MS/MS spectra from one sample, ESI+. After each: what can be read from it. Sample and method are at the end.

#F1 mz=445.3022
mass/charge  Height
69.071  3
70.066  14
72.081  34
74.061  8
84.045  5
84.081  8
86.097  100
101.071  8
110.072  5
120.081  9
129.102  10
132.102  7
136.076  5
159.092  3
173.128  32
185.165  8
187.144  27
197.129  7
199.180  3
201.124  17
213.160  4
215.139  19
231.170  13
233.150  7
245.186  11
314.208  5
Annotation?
Ion C21H41N4O6+, likely [M+H]+ of C21H40N4O6; structure open. It comes off at 166 s.
Annotated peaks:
  m/z 314.208 C15H28N3O4+
  m/z 245.186 C12H25N2O3+
  m/z 233.150 C10H21N2O4+
  m/z 231.170 C11H23N2O3+
  m/z 215.139 C10H19N2O3+
  m/z 201.124 C9H17N2O3+
  m/z 197.129 C10H17N2O2+
  m/z 187.144 C9H19N2O2+
  m/z 185.165 C10H21N2O+
  m/z 173.128 C8H17N2O2+
  m/z 136.076 C8H10NO+
  m/z 132.102 C6H14NO2+
  m/z 129.102 C6H13N2O+
  m/z 120.081 C8H10N+
  m/z 110.072 C5H8N3+
  m/z 101.071 C4H9N2O+
  m/z 86.097 C5H12N+
  m/z 84.081 C5H10N+
  m/z 84.045 C4H6NO+
  m/z 74.061 C3H8NO+
  m/z 72.081 C4H10N+
  m/z 70.066 C4H8N+

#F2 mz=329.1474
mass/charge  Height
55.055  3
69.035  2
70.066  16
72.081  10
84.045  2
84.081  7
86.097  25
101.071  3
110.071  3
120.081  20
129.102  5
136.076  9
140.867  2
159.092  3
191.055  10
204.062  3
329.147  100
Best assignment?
Ion formula C16H22N2NaO4+; adduct and structure open. Another ion of the same compound would help confirm this. It comes off at 167 s.
Annotated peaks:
  m/z 329.147 C16H22N2NaO4+ (precursor)
  m/z 191.055 C8H10NNaO3+•
  m/z 159.092 C10H11N2+
  m/z 136.076 C8H10NO+
  m/z 129.102 C6H13N2O+
  m/z 120.081 C8H10N+
  m/z 101.071 C4H9N2O+
  m/z 86.097 C5H12N+
  m/z 84.081 C5H10N+
  m/z 84.045 C4H6NO+
  m/z 72.081 C4H10N+
  m/z 70.066 C4H8N+
  m/z 69.035 C4H5O+
  m/z 55.055 C4H7+

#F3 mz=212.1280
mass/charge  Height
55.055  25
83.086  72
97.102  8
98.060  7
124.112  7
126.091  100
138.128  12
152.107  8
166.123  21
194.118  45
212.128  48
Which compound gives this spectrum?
Ion formula C11H18NO3+; adduct and structure open. It comes off at 183 s.
Annotated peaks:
  m/z 212.128 C11H18NO3+ (precursor)
  m/z 194.118 C11H16NO2+ loss of H2O
  m/z 166.123 C10H16NO+ loss of CH2O2
  m/z 152.107 C9H14NO+ loss of C2H4O2
  m/z 138.128 C9H16N+ loss of C2H2O3
  m/z 126.091 C7H12NO+ loss of C4H6O2
  m/z 124.112 C8H14N+ loss of C3H4O3
  m/z 98.060 C5H8NO+
  m/z 97.102 C7H13+
  m/z 83.086 C6H11+
  m/z 55.055 C4H7+

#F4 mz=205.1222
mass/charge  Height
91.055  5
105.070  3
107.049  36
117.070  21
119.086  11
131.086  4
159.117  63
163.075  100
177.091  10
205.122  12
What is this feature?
Ion formula C13H17O2+; adduct and structure open. Likely class: Phenylpropanoic acids. It comes off at 198 s.
Annotated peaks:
  m/z 205.122 C13H17O2+ (precursor)
  m/z 177.091 C11H13O2+ loss of C2H4
  m/z 163.075 C10H11O2+ loss of C3H6
  m/z 159.117 C12H15+ loss of CH2O2
  m/z 131.086 C10H11+ loss of C3H6O2
  m/z 119.086 C9H11+ loss of C4H6O2
  m/z 117.070 C9H9+ loss of C4H8O2
  m/z 107.049 C7H7O+ loss of C6H10O
  m/z 91.055 C7H7+

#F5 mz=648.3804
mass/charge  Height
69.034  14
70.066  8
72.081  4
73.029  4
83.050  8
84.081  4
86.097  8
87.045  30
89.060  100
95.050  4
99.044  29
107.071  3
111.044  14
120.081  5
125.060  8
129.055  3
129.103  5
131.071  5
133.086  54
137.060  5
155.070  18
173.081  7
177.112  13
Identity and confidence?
Ion C28H58NO15+, likely [M+NH4]+ of C28H54O15; structure open. It comes off at 167 s.
Ranked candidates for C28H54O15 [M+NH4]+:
  OCCOCCOCCOCCOCCOCCOC1COC2C(OCCOCCOCCOCCOCCO)COC12 (in silico) 14%
  other 86%
Annotated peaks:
  m/z 177.112 C8H17O4+
  m/z 173.081 C8H13O4+
  m/z 155.070 C8H11O3+
  m/z 137.060 C8H9O2+
  m/z 133.086 C6H13O3+
  m/z 131.071 C6H11O3+
  m/z 125.060 C7H9O2+
  m/z 111.044 C6H7O2+
  m/z 99.044 C5H7O2+
  m/z 89.060 C4H9O2+
  m/z 87.045 C4H7O2+
  m/z 83.050 C5H7O+
  m/z 69.034 C4H5O+

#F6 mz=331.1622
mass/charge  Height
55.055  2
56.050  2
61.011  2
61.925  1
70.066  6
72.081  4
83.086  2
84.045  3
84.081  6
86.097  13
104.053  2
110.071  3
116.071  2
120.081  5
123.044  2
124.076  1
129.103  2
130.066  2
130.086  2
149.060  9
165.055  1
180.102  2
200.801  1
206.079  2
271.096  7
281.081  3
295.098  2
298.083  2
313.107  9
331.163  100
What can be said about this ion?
Ion formula C16H24N2NaO4+; adduct and structure open. Another ion of the same compound would help confirm this. It comes off at 172 s.
Annotated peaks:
  m/z 331.163 C16H24N2NaO4+ (precursor)
  m/z 206.079 C9H13NNaO3+
  m/z 180.102 C10H14NO2+
  m/z 165.055 C9H9O3+
  m/z 149.060 C9H9O2+
  m/z 130.086 C6H12NO2+
  m/z 130.066 C9H8N+
  m/z 129.103 C6H13N2O+
  m/z 124.076 C7H10NO+
  m/z 123.044 C7H7O2+
  m/z 120.081 C8H10N+
  m/z 116.071 C5H10NO2+
  m/z 86.097 C5H12N+
  m/z 84.081 C5H10N+
  m/z 84.045 C4H6NO+
  m/z 83.086 C6H11+
  m/z 72.081 C4H10N+
  m/z 70.066 C4H8N+
  m/z 56.050 C3H6N+
  m/z 55.055 C4H7+

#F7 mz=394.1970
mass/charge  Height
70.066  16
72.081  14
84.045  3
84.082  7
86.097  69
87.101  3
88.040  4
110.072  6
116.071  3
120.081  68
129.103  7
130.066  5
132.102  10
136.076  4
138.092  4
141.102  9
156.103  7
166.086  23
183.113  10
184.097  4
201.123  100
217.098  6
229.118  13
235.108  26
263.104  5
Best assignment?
Ion C19H28N3O6+, likely [M+H]+ of C19H27N3O6; structure open. Likely class: Polypeptides. It comes off at 168 s.
Ranked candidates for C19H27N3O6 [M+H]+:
  Asp-Ile-Phe, CCC(C)C(NC(=O)C(N)CC(=O)O)C(=O)NC(Cc1ccccc1)C(=O)O 52%
  Asp-Leu-Phe, CC(C)CC(NC(=O)C(N)CC(=O)O)C(=O)NC(Cc1ccccc1)C(=O)O 7%
  other 41%
Annotated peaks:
  m/z 235.108 C12H15N2O3+
  m/z 229.118 C10H17N2O4+
  m/z 217.098 C12H13N2O2+
  m/z 201.123 C9H17N2O3+
  m/z 183.113 C9H15N2O2+
  m/z 166.086 C9H12NO2+
  m/z 156.103 C8H14NO2+
  m/z 141.102 C7H13N2O+
  m/z 132.102 C6H14NO2+
  m/z 130.066 C9H8N+
  m/z 129.103 C6H13N2O+
  m/z 120.081 C8H10N+
  m/z 110.072 C5H8N3+
  m/z 86.097 C5H12N+
  m/z 84.082 C5H10N+
  m/z 72.081 C4H10N+
  m/z 70.066 C4H8N+

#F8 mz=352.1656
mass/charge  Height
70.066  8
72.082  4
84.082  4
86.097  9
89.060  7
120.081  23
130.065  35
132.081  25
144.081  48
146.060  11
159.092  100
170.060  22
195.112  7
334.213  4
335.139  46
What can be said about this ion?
Trp-Phe, C20H21N3O3, [M+H]+, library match (level 2). SMILES c12ccccc1c(CC(N)C(=O)NC(Cc1ccccc1)C(=O)O)c[nH]2. Belongs to Organic acids and derivatives > Carboxylic acids and derivatives. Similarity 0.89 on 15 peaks. It comes off at 173 s.
Annotated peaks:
  m/z 335.139 C20H19N2O3+ loss of NH3
  m/z 170.060 C11H8NO+
  m/z 159.092 C10H11N2+ tryptophan immonium
  m/z 146.060 C9H8NO+
  m/z 144.081 C10H10N+
  m/z 132.081 C9H10N+ from *Cc1c[nH]c2ccccc12
  m/z 130.065 C9H8N+ indolylmethyl (quinolinium)
  m/z 120.081 C8H10N+ phenylalanine immonium

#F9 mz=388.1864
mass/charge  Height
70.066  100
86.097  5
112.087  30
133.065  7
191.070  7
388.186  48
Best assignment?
Best formula C20H25N3O5 as [M+H]+; not identified further. It comes off at 177 s.
Annotated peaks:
  m/z 388.186 C20H26N3O5+ (precursor)
  m/z 191.070 C11H11O3+
  m/z 133.065 C9H9O+
  m/z 112.087 C5H10N3+
  m/z 86.097 C5H12N+
  m/z 70.066 C4H8N+

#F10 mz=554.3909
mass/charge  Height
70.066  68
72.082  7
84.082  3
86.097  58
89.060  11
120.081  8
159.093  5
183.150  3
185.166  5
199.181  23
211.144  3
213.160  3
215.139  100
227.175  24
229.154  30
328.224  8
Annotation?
Ion C28H52N5O6+, likely [M+H]+ of C28H51N5O6; structure open. Likely class: Polypeptides. It comes off at 198 s.
Annotated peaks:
  m/z 328.224 C16H30N3O4+
  m/z 229.154 C11H21N2O3+
  m/z 227.175 C12H23N2O2+
  m/z 215.139 C10H19N2O3+
  m/z 199.181 C11H23N2O+
  m/z 159.093 C10H11N2+
  m/z 120.081 C8H10N+
  m/z 86.097 C5H12N+
  m/z 72.082 C4H10N+
  m/z 70.066 C4H8N+

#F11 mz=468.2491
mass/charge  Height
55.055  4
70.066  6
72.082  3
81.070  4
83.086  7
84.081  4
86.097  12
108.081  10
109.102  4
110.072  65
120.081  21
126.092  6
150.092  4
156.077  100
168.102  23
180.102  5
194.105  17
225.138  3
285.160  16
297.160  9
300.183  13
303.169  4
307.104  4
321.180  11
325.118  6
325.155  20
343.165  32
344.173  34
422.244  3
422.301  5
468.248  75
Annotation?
Formula C26H33N3O5 ([M+H]+), rings plus double bonds: 12. No structure assigned. It comes off at 199 s.
Annotated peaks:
  m/z 468.248 C26H34N3O5+ (precursor)
  m/z 344.173 C19H24N2O4+•
  m/z 343.165 C19H23N2O4+
  m/z 325.155 C19H21N2O3+
  m/z 325.118 C18H17N2O4+
  m/z 321.180 C17H25N2O4+
  m/z 303.169 C17H23N2O3+
  m/z 300.183 C18H24N2O2+•
  m/z 297.160 C18H21N2O2+
  m/z 285.160 C17H21N2O2+
  m/z 194.105 C10H14N2O2+•
  m/z 180.102 C10H14NO2+
  m/z 168.102 C9H14NO2+
  m/z 156.077 C6H10N3O2+
  m/z 126.092 C7H12NO+
  m/z 120.081 C8H10N+
  m/z 110.072 C5H8N3+
  m/z 109.102 C8H13+
  m/z 108.081 C7H10N+
  m/z 86.097 C5H12N+
  m/z 83.086 C6H11+
  m/z 70.066 C4H8N+
  m/z 55.055 C4H7+

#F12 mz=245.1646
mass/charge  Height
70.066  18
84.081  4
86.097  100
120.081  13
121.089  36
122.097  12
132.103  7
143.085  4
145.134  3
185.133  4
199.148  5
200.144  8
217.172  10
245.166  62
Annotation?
Ion formula probably C15H21N2O+. It comes off at 187 s.
Annotated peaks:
  m/z 245.166 C15H21N2O+ (precursor)
  m/z 200.144 C14H18N+ loss of CH3NO
  m/z 185.133 C14H17+ loss of CH4N2O
  m/z 122.097 C8H12N+
  m/z 121.089 C8H11N+•
  m/z 120.081 C8H10N+
  m/z 86.097 C5H12N+
  m/z 84.081 C5H10N+
  m/z 70.066 C4H8N+

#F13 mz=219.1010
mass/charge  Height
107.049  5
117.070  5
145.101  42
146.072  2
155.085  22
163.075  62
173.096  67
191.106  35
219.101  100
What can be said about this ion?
Ion formula C13H15O3+; adduct and structure open. Likely class: Phenylpropanoic acids. It comes off at 204 s.
Annotated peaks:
  m/z 219.101 C13H15O3+ (precursor)
  m/z 191.106 C12H15O2+ loss of CO
  m/z 173.096 C12H13O+ loss of CH2O2
  m/z 163.075 C10H11O2+ loss of C3H4O
  m/z 155.085 C12H11+ loss of CH2O2 + H2O
  m/z 145.101 C11H13+ loss of C2H2O3
  m/z 117.070 C9H9+
  m/z 107.049 C7H7O+

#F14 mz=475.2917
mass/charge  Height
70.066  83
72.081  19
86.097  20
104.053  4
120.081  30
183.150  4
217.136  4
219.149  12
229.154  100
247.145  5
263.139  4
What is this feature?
Ion C25H39N4O5+, likely [M+H]+ of C25H38N4O5; structure open. Likely class: Polypeptides. It comes off at 182 s.
Ranked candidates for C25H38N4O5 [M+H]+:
  CCC(C)C(NC(=O)C1CCCN1C(=O)C(Cc1ccccc1)NC(=O)C(N)C(C)C)C(=O)O (in silico) 13%
  CC(C)CC(NC(=O)C1CCCN1C(=O)C(Cc1ccccc1)NC(=O)C(N)C(C)C)C(=O)O (in silico) 5%
  other 82%
Annotated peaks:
  m/z 247.145 C14H19N2O2+
  m/z 229.154 C11H21N2O3+
  m/z 219.149 C13H19N2O+
  m/z 120.081 C8H10N+
  m/z 86.097 C5H12N+
  m/z 72.081 C4H10N+
  m/z 70.066 C4H8N+

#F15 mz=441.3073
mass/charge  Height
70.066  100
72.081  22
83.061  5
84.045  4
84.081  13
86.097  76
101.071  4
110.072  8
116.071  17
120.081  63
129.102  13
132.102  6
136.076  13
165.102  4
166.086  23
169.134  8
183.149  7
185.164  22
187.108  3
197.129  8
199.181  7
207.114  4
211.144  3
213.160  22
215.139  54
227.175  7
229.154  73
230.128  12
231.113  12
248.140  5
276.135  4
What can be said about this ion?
Ion C22H41N4O5+, likely [M+H]+ of C22H40N4O5; structure open. Likely class: Polypeptides. It comes off at 169 s.
Annotated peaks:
  m/z 231.113 C13H15N2O2+
  m/z 230.128 C13H16N3O+
  m/z 229.154 C11H21N2O3+
  m/z 227.175 C12H23N2O2+
  m/z 215.139 C10H19N2O3+
  m/z 213.160 C11H21N2O2+
  m/z 207.114 C11H15N2O2+
  m/z 199.181 C11H23N2O+
  m/z 197.129 C10H17N2O2+
  m/z 185.164 C10H21N2O+
  m/z 183.149 C10H19N2O+
  m/z 169.134 C9H17N2O+
  m/z 166.086 C9H12NO2+
  m/z 165.102 C9H13N2O+
  m/z 136.076 C8H10NO+
  m/z 132.102 C6H14NO2+
  m/z 129.102 C6H13N2O+
  m/z 120.081 C8H10N+
  m/z 116.071 C5H10NO2+
  m/z 110.072 C5H8N3+
  m/z 101.071 C4H9N2O+
  m/z 86.097 C5H12N+
  m/z 84.081 C5H10N+
  m/z 84.045 C4H6NO+
  m/z 83.061 C4H7N2+
  m/z 72.081 C4H10N+
  m/z 70.066 C4H8N+

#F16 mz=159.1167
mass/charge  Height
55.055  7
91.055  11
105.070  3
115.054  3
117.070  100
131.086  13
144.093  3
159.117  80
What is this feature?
Ion formula C12H15+; adduct and structure open. May be an in-source fragment. It comes off at 200 s.
Annotated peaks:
  m/z 159.117 C12H15+ (precursor)
  m/z 131.086 C10H11+ loss of C2H4
  m/z 117.070 C9H9+ loss of C3H6
  m/z 91.055 C7H7+ loss of C5H8
  m/z 55.055 C4H7+

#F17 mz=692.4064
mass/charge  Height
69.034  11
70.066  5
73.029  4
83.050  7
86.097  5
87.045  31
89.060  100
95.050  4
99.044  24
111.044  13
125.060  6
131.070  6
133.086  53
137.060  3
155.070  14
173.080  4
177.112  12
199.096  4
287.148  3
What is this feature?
Ion C30H62NO16+, likely [M+NH4]+ of C30H58O16; structure open. It comes off at 170 s.
Annotated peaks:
  m/z 177.112 C8H17O4+
  m/z 155.070 C8H11O3+
  m/z 133.086 C6H13O3+
  m/z 131.070 C6H11O3+
  m/z 125.060 C7H9O2+
  m/z 111.044 C6H7O2+
  m/z 99.044 C5H7O2+
  m/z 89.060 C4H9O2+
  m/z 87.045 C4H7O2+
  m/z 83.050 C5H7O+
  m/z 73.029 C3H5O2+
  m/z 69.034 C4H5O+

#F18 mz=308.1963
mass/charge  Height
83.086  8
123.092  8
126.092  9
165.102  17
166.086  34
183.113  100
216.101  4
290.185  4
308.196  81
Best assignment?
Ion formula probably C16H26N3O3+. It comes off at 203 s.
Annotated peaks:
  m/z 308.196 C16H26N3O3+ (precursor)
  m/z 216.101 C13H14NO2+ loss of C3H12N2O
  m/z 183.113 C9H15N2O2+
  m/z 166.086 C9H12NO2+
  m/z 165.102 C9H13N2O+
  m/z 126.092 C7H12NO+
  m/z 123.092 C7H11N2+
  m/z 83.086 C6H11+

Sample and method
Organism or sample type: Homo sapiens
Instrument: Q Exactive
Sample: material: feces; treatment: anti-inflammatory diet; time: visit T1; method: C18 reverse phase, ESI positive, Q Exactive; extract: methanol-water (1:1); clinical group: rheumatoid arthritis
Dataset: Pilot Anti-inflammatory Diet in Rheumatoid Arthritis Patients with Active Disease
